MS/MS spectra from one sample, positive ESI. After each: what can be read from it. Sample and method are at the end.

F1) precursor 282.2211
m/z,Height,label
134.0963,100,C9H12N+
135.0996,28,
170.0962,8,C12H12N+
171.0994,4,
196.1119,2,
210.1275,19,C15H16N+ (loss of C5H12)
211.1356,48,C15H17N+•
212.1385,29,
282.2211,13,C20H28N+ (precursor)
Result: Ion C20H28N+, likely [M+H]+ of C20H27N; structure open. Class: Benzene and substituted derivatives. Retention 31.1 min.
Ranked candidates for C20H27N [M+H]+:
26% N-phenyl-4-(2,4,4-trimethylpentan-2-yl)aniline, CC(C)(C)CC(C)(C)c1ccc(Nc2ccccc2)cc1
17% DBDPA, CC(C)(C)c1ccc(Nc2ccc(C(C)(C)C)cc2)cc1
7% 4-(2-methylheptan-2-yl)-N-phenylaniline, CCCCCC(C)(C)c1ccc(Nc2ccccc2)cc1
50% something else

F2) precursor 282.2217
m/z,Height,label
120.0807,4,C8H10N+
134.0962,100,C9H12N+
135.0996,7,
148.1118,2,
149.1323,3,
162.1276,6,C11H16N+
163.1480,2,
170.0962,7,C12H12N+
177.1636,3,
196.1120,2,
197.1197,7,
210.1273,24,C15H16N+ (loss of C5H12)
211.1352,78,C15H17N+•
212.1384,9,
224.1429,7,C16H18N+ (loss of C4H10)
225.1512,7,
239.1664,7,
247.2414,42,
265.2518,51,
282.2209,26,C20H28N+ (precursor)
Result: Ion C20H28N+, likely [M+H]+ of C20H27N; structure open. Retention 31.4 min.

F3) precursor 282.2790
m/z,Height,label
120.0807,6,
123.1168,2,
134.0963,31,
135.0998,3,
135.1165,4,
137.1325,2,
148.1122,3,
149.1325,5,C11H17+
151.1482,2,
153.1272,2,
156.1377,2,
162.1275,17,
163.1310,2,
163.1478,6,
170.0963,3,
177.1636,4,
184.1699,3,
191.1788,3,
196.1115,4,
197.1199,9,
198.1850,3,
210.1273,22,
211.1355,25,
212.1379,4,
212.2009,4,
224.1431,18,
225.1521,5,
226.2164,2,
238.1578,3,
239.1664,25,
240.1696,4,
247.2414,80,C18H31+ (loss of H2O + NH3)
265.2520,100,C18H33O+ (loss of NH3)
Result: Ion formula C18H36NO+; adduct and structure open. Retention 31.6 min.

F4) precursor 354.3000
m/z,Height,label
98.9044,2,
99.9808,3,
113.9802,2,
196.7720,3,
199.1521,4,
243.7781,3,
245.2261,22,C18H29+
245.9147,3,
246.2303,3,
252.0500,3,
256.2989,4,C17H38N+ (loss of C4H2O3)
256.3175,3,
263.2365,31,C18H31O+ (loss of C3H9NO2)
264.2394,3,
276.0430,3,
280.2630,16,C18H34NO+ (loss of C3H6O2)
292.9854,3,
298.2173,5,
312.2892,100,C19H38NO2+ (loss of C2H2O)
313.2929,15,
322.2737,27,C20H36NO2+ (loss of CH4O)
323.2768,6,
330.3282,3,
Result: Ion C21H40NO3+, likely [M+H]+ of C21H39NO3; structure open. Class: Fatty Acyls. Retention 32.2 min.

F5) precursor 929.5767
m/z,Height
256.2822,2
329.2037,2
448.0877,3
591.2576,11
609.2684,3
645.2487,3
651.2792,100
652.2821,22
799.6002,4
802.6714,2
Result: No confident match or formula. Retention 32.5 min.

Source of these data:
Acquired on: LTQ Orbitrap
Run type: blank
Data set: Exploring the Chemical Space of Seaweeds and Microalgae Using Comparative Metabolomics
